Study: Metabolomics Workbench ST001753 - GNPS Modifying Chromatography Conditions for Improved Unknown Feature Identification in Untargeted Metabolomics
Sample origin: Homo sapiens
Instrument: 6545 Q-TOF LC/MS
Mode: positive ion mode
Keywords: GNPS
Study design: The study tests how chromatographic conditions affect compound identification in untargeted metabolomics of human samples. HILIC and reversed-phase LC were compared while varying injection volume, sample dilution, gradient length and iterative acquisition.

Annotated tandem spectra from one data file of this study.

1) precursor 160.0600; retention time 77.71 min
42.0337(338) C2H4N+, 45.0337(72) C2H5O+, 56.0504(1000) C3H6N+, 58.0285(212) C2H4NO+, 74.0595(306) C3H8NO+ (loss of C3H2O3), 86.0604(587) C4H8NO+ (loss of C2H2O3), 86.0875(65), 114.0532(111), 132.0635(45), 145.0865(68)
Annotation: Composition C6H10NO4+; not identified further.

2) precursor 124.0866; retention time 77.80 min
42.0343(998) C2H4N+ (loss of C4H6N2), 66.0311(102), 83.0607(1000) C4H7N2+ (loss of C2H3N), 107.0612(217) C6H7N2+ (loss of NH3), 107.0742(245), 124.0859(809) C6H10N3+ precursor
Annotation: Composition C6H10N3+; not identified further.

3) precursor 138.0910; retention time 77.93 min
41.0391(167) C3H5+ (loss of C5H7NO), 43.0200(114), 43.0463(13), 53.0389(16), 93.0714(77), 94.0639(87), 95.0728(70), 96.0788(108), 106.0657(41) C7H8N+ (loss of CH4O), 110.0963(64) C7H12N+ (loss of CO), 121.0881(543) C8H11N+•, 122.0583(83), 123.0804(13), 138.0908(1000) C8H12NO+ precursor
Annotation: Composition C8H12NO+; not identified further.
Candidates, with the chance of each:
- 2,4,6-Trimethylpyridine 1-oxide, Cc1cc(C)[n+]([O-])c(C)c1 as [M+H]+, p=0.17
- 1-hydroxy-3,4,5-trimethylpyridin-1-ium, Cc1c[n+](O)cc(C)c1C as [M]+, p=0.09
- 1-hydroxy-2,3,4-trimethylpyridin-1-ium, Cc1cc[n+](O)c(C)c1C as [M]+, p=0.09
- 1-hydroxy-2,3,6-trimethylpyridin-1-ium, Cc1ccc(C)[n+](O)c1C as [M]+, p=0.08
- 2,4,5-trimethyl-1-oxidopyridin-1-ium, Cc1cc(C)[n+]([O-])cc1C as [M+H]+, p=0.04
- something else, p=0.53

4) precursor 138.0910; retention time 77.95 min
41.0387(123) C3H5+ (loss of C5H7NO), 42.0338(159) C2H4N+ (loss of C6H8O), 52.0177(200) C3H2N+ (loss of C5H10O), 67.0551(118) C5H7+ (loss of C3H5NO), 77.0356(81), 83.0566(52), 91.0511(115), 95.0719(306), 96.0807(185) C6H10N+ (loss of C2H2O), 110.0796(133), 110.0914(58), 121.0884(1000) C8H11N+•, 123.0703(113), 138.0918(922) C8H12NO+ precursor
Annotation: Composition C8H12NO+; not identified further.
Candidates, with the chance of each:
- 2,4,6-Trimethylpyridine 1-oxide, Cc1cc(C)[n+]([O-])c(C)c1 as [M+H]+, p=0.17
- 1-hydroxy-3,4,5-trimethylpyridin-1-ium, Cc1c[n+](O)cc(C)c1C as [M]+, p=0.09
- 1-hydroxy-2,3,4-trimethylpyridin-1-ium, Cc1cc[n+](O)c(C)c1C as [M]+, p=0.09
- 1-hydroxy-2,3,6-trimethylpyridin-1-ium, Cc1ccc(C)[n+](O)c1C as [M]+, p=0.08
- 2,4,5-trimethyl-1-oxidopyridin-1-ium, Cc1cc(C)[n+]([O-])cc1C as [M+H]+, p=0.04
- something else, p=0.53

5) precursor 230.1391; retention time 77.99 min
42.0331(46) C2H4N+, 55.0537(46) C4H7+, 62.0600(60), 71.0842(72), 82.0651(411) C5H8N+, 90.0329(109) C6H4N+, 107.0573(18), 124.0878(604) C6H10N3+, 148.0601(80), 148.0866(279) C8H10N3+ (loss of C4H6N2), 149.0876(83), 212.2402(36), 230.1398(1000) C12H16N5+ precursor
Annotation: Composition C12H16N5+; not identified further.

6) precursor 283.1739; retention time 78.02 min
45.0342(1000) C2H5O+, 57.0702(300) C4H9+, 83.0847(51) C6H11+, 89.0604(226) C4H9O2+ (piece *CCOCCO), 97.0770(146), 121.0644(34), 133.0860(138) C6H13O3+ (piece *CCOCCOCCO), 160.0592(70), 167.1045(102), 177.0888(115)
Annotation: Hexaethylene glycol, OCCOCCOCCOCCOCCOCCO; C12H26O7, [M+H]+. No standard was run.
Candidates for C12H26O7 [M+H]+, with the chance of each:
- Hexaethylene glycol, OCCOCCOCCOCCOCCOCCO, p=0.92
- something else, p=0.08

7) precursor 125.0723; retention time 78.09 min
41.0391(535) C3H5+ (loss of C3H4N2O), 42.0343(1000) C2H4N+ (loss of C4H5NO), 43.0190(32), 55.0537(136) C4H7+ (loss of C2H2N2O), 77.0368(130), 84.0436(726) C4H6NO+ (loss of C2H3N), 84.0599(280)
Annotation: Composition C6H9N2O+; not identified further.

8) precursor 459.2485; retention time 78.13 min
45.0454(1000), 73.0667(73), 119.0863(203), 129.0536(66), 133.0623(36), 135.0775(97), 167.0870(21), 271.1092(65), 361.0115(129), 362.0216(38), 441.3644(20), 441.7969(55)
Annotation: No annotation.

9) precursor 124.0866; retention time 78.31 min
42.0342(390) C2H4N+ (loss of C4H6N2), 42.0625(9), 55.0558(16), 66.0338(143) C4H4N+ (loss of C2H6N2), 80.0510(9), 82.0714(39), 83.0461(63), 83.0603(445) C4H7N2+ (loss of C2H3N), 84.0428(26), 94.0636(19), 97.0456(20), 107.0634(39), 124.0862(1000) C6H10N3+ precursor
Annotation: Composition C6H10N3+; not identified further.

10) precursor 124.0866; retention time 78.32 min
42.0347(1000) C2H4N+ (loss of C4H6N2), 55.0187(179), 66.0347(104) C4H4N+ (loss of C2H6N2), 83.0603(459) C4H7N2+ (loss of C2H3N), 83.8919(28), 96.0808(47), 105.0693(30), 106.0751(35), 107.0598(80) C6H7N2+ (loss of NH3), 124.0854(691) C6H10N3+ precursor
Annotation: Composition C6H10N3+; not identified further.

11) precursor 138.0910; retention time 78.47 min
43.0189(216), 43.0459(10), 44.0501(132) C2H6N+ (loss of C6H6O), 77.0380(165) C6H5+ (loss of C2H7NO), 84.0705(10), 91.0552(86), 93.0664(27), 106.0638(44), 121.0892(409) C8H11N+•, 122.0601(58) C7H8NO+ (loss of CH4), 123.0695(72), 136.0399(65), 136.0750(94), 138.0918(1000) C8H12NO+ precursor
Annotation: Likely formula C8H11NO ([M+H]+, ion C8H12NO+).
Candidates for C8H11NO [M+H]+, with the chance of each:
- 4-hydroxy-2,6-dimethylaniline, Cc1cc(O)cc(C)c1N, p=0.28
- N,N-Dimethylaniline N-oxide, C[N+](C)([O-])c1ccccc1, p=0.10
- N-(4,4-dimethylcyclohexa-2,5-dien-1-ylidene)hydroxylamine, CC1(C)C=CC(=NO)C=C1, p=0.04
- something else, p=0.58

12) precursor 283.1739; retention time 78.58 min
45.0336(1000) C2H5O+, 72.0447(62), 89.0596(580) C4H9O2+ (piece *CCOCCO), 113.0551(102), 177.0859(229), 177.7852(29), 225.1254(63)
Annotation: Hexaethylene glycol, OCCOCCOCCOCCOCCOCCO; C12H26O7, [M+H]+. No standard was run. Likely class: Organooxygen compounds.
Candidates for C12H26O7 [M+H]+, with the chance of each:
- Hexaethylene glycol, OCCOCCOCCOCCOCCOCCO, p=0.95
- something else, p=0.05

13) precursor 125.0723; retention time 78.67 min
41.0388(290) C3H5+ (loss of C3H4N2O), 42.0341(1000) C2H4N+ (loss of C4H5NO), 43.0176(192) C2H3O+ (loss of C4H6N2), 68.0118(63), 84.0445(366) C4H6NO+ (loss of C2H3N), 84.0628(99)
Annotation: Composition C6H9N2O+; not identified further.

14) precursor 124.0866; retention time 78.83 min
42.0342(731) C2H4N+ (loss of C4H6N2), 66.0334(27), 83.0599(326) C4H7N2+ (loss of C2H3N), 106.0627(16), 107.0574(93), 124.0873(1000) C6H10N3+ precursor
Annotation: Composition C6H10N3+; not identified further.

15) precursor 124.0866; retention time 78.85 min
42.0344(914) C2H4N+ (loss of C4H6N2), 67.0168(33), 67.0528(20), 68.0123(61), 83.0608(176) C4H7N2+ (loss of C2H3N), 96.0436(50), 106.0637(97), 107.0682(47), 124.0861(1000) C6H10N3+ precursor
Annotation: Likely formula C6H9N3 ([M+H]+, ion C6H10N3+).
Candidates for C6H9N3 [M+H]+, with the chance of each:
- 2,4,6-trimethyl-1,3,5-triazine, Cc1nc(C)nc(C)n1, p=0.15
- Cyanomethine, Cc1cc(N)nc(C)n1, p=0.09
- 2,5-dimethylpyrimidin-4-amine, Cc1ncc(C)c(N)n1, p=0.03
- something else, p=0.73

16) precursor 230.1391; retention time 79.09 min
44.0501(80) C2H6N+, 57.0723(56), 71.0861(118) C5H11+, 82.0648(88) C5H8N+, 82.9462(37), 107.0599(222) C6H7N2+, 107.0839(73), 111.0529(56), 124.0868(553) C6H10N3+, 148.0854(242), 149.0659(38), 149.0826(161) C7H9N4+ (loss of C5H7N), 189.1168(214), 230.1383(1000) C12H16N5+ precursor
Annotation: Composition C12H16N5+; not identified further.

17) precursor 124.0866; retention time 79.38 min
42.0346(690) C2H4N+ (loss of C4H6N2), 66.0333(67) C4H4N+ (loss of C2H6N2), 83.0599(511) C4H7N2+ (loss of C2H3N), 106.0636(66), 124.0870(1000) C6H10N3+ precursor
Annotation: Composition C6H10N3+; not identified further.

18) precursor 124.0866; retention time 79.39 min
42.0339(287) C2H4N+ (loss of C4H6N2), 43.0174(22), 53.0392(21) C4H5+ (loss of C2H5N3), 56.0482(46), 66.0342(60) C4H4N+ (loss of C2H6N2), 83.0606(424) C4H7N2+ (loss of C2H3N), 107.0613(134), 124.0869(1000) C6H10N3+ precursor
Annotation: Composition C6H10N3+; not identified further.

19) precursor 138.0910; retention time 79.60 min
41.0383(19), 77.0370(68), 80.0498(68) C5H6N+ (loss of C3H6O), 94.0650(41) C6H8N+ (loss of C2H4O), 95.0734(91), 96.0818(60), 103.0542(48) C8H7+ (loss of H2O + NH3), 108.0780(31), 120.0794(127), 121.0878(614) C8H11N+•, 122.0588(72), 123.0693(69), 138.0904(1000) C8H12NO+ precursor
Annotation: Composition C8H12NO+; not identified further.
Candidates, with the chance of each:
- 2,4,6-Trimethylpyridine 1-oxide, Cc1cc(C)[n+]([O-])c(C)c1 as [M+H]+, p=0.17
- 1-hydroxy-3,4,5-trimethylpyridin-1-ium, Cc1c[n+](O)cc(C)c1C as [M]+, p=0.09
- 1-hydroxy-2,3,4-trimethylpyridin-1-ium, Cc1cc[n+](O)c(C)c1C as [M]+, p=0.09
- 1-hydroxy-2,3,6-trimethylpyridin-1-ium, Cc1ccc(C)[n+](O)c1C as [M]+, p=0.08
- 2,4,5-trimethyl-1-oxidopyridin-1-ium, Cc1cc(C)[n+]([O-])cc1C as [M+H]+, p=0.04
- something else, p=0.53

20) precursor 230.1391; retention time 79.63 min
42.0344(529) C2H4N+, 43.0536(31), 57.0688(158), 58.0649(437) C3H8N+, 71.0855(66) C5H11+, 82.0647(348) C5H8N+, 83.0615(150), 124.0869(948) C6H10N3+, 148.0868(187) C8H10N3+ (loss of C4H6N2), 149.0790(97), 171.0687(37), 189.1107(24), 230.1396(1000) C12H16N5+ precursor
Annotation: Composition C12H16N5+; not identified further.

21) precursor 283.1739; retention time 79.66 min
45.0342(638) C2H5O+, 81.0697(138) C6H9+, 89.0593(1000) C4H9O2+ (piece *CCOCCO), 94.0404(57), 96.0856(91), 132.0857(77), 133.0843(59), 177.0876(384), 209.1542(74), 251.0872(20), 266.1100(26), 266.2168(21)
Annotation: Hexaethylene glycol, OCCOCCOCCOCCOCCOCCO; C12H26O7, [M+H]+. No standard was run.
Candidates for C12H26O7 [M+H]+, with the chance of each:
- Hexaethylene glycol, OCCOCCOCCOCCOCCOCCO, p=0.93
- something else, p=0.07

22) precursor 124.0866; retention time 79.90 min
42.0342(710) C2H4N+ (loss of C4H6N2), 56.0487(78) C3H6N+ (loss of C3H4N2), 59.0593(40) C2H7N2+ (loss of C4H3N), 67.0431(56), 83.0606(515) C4H7N2+ (loss of C2H3N), 107.0571(27), 124.0856(1000) C6H10N3+ precursor
Annotation: Composition C6H10N3+; not identified further.

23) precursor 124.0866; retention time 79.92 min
42.0343(1000) C2H4N+ (loss of C4H6N2), 55.0541(39), 56.0217(124), 66.0338(60) C4H4N+ (loss of C2H6N2), 68.0475(37), 83.0602(560) C4H7N2+ (loss of C2H3N), 107.0598(266) C6H7N2+ (loss of NH3), 124.0867(934) C6H10N3+ precursor
Annotation: Composition C6H10N3+; not identified further.

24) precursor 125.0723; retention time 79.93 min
42.0340(1000) C2H4N+ (loss of C4H5NO), 42.0600(28), 56.0513(56), 57.0337(125) C3H5O+ (loss of C3H4N2), 57.0536(379), 84.0442(798) C4H6NO+ (loss of C2H3N), 108.0632(73)
Annotation: Composition C6H9N2O+; not identified further.

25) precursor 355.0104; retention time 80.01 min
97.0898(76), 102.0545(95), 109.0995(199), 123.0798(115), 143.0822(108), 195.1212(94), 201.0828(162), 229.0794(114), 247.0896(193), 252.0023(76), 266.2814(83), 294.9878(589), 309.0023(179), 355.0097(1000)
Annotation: Unknown.

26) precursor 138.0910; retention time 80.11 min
42.0339(32) C2H4N+ (loss of C6H8O), 67.0532(120) C5H7+ (loss of C3H5NO), 79.0574(123), 81.0701(71) C6H9+ (loss of C2H3NO), 84.0801(10) C5H10N+ (loss of C3H2O), 94.0662(99), 95.0715(169), 96.0799(73) C6H10N+ (loss of C2H2O), 120.0789(38), 120.8953(11), 121.0888(237) C8H11N+•, 123.0672(155) C7H9NO+•, 136.1133(34), 138.0901(1000) C8H12NO+ precursor
Annotation: Composition C8H12NO+; not identified further. Likely class: Pyridines and derivatives.
Candidates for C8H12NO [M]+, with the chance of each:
- 1-hydroxy-2,4,6-trimethylpyridin-1-ium, Cc1cc(C)[n+](O)c(C)c1, p=0.15
- 1-hydroxy-2,3,4-trimethylpyridin-1-ium, Cc1cc[n+](O)c(C)c1C, p=0.10
- 1-hydroxy-2,4,5-trimethylpyridin-1-ium, Cc1cc(C)[n+](O)cc1C, p=0.10
- 1-hydroxy-2,3,6-trimethylpyridin-1-ium, Cc1ccc(C)[n+](O)c1C, p=0.08
- something else, p=0.57

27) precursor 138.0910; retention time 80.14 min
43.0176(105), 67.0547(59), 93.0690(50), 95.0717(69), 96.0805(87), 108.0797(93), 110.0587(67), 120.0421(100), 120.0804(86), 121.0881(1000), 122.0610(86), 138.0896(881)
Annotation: No confident match or formula.

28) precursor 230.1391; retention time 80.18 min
42.0338(159) C2H4N+, 58.0644(99) C3H8N+, 82.0651(210) C5H8N+, 83.0853(80) C6H11+, 84.9607(70), 85.9845(24), 107.0597(362) C6H7N2+, 124.0864(680) C6H10N3+, 148.0877(169) C8H10N3+ (loss of C4H6N2), 149.0820(152) C7H9N4+ (loss of C5H7N), 149.1206(17), 172.0855(93), 189.1128(18), 230.1388(1000) C12H16N5+ precursor
Annotation: Composition C12H16N5+; not identified further. Likely class: Diazines.

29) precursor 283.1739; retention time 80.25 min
45.0339(605) C2H5O+, 73.0642(191) C4H9O+, 89.0599(1000) C4H9O2+ (piece *CCOCCO), 133.0844(312), 137.0932(139), 177.0840(57), 182.0873(90)
Annotation: Hexaethylene glycol, OCCOCCOCCOCCOCCOCCO; C12H26O7, [M+H]+. No standard was run. Likely class: Organooxygen compounds.
Candidates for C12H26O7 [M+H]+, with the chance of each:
- Hexaethylene glycol, OCCOCCOCCOCCOCCOCCO, p=0.93
- something else, p=0.07

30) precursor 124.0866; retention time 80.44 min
41.0255(49), 42.0343(428) C2H4N+ (loss of C4H6N2), 42.0594(10), 79.0525(25), 80.0486(108) C5H6N+ (loss of CH4N2), 81.0572(143), 83.0611(379) C4H7N2+ (loss of C2H3N), 106.0630(25), 107.0343(34), 107.0579(97), 124.0868(1000) C6H10N3+ precursor
Annotation: Composition C6H10N3+; not identified further.

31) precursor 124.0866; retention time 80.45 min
42.0346(445) C2H4N+ (loss of C4H6N2), 59.0588(19), 77.0400(71), 79.0549(93), 83.0609(344) C4H7N2+ (loss of C2H3N), 107.0573(16), 124.0866(1000) C6H10N3+ precursor
Annotation: Composition C6H10N3+; not identified further.

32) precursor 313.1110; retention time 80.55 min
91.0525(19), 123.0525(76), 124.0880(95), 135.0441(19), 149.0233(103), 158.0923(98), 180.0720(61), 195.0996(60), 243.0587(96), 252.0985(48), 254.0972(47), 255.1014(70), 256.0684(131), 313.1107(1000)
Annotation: Unknown.

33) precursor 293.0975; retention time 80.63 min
74.0596(165) C3H8NO+, 85.0624(24), 86.0593(128) C4H8NO+, 88.0383(71) C3H6NO2+, 102.0518(43), 114.0553(135) C5H8NO2+, 116.0713(72), 132.0642(996), 133.0677(144), 160.0605(1000) C6H10NO4+ (piece *CCN(CC(=O)O)CC(=O)O), 176.0538(29), 247.0931(23) C9H15N2O6+ (loss of CH2O2), 248.1409(24), 275.1212(35)
Annotation: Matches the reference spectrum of EDTA. Formula C10H16N2O8, ion [M+H]+, structure O=C(O)CN(CCN(CC(=O)O)CC(=O)O)CC(=O)O.
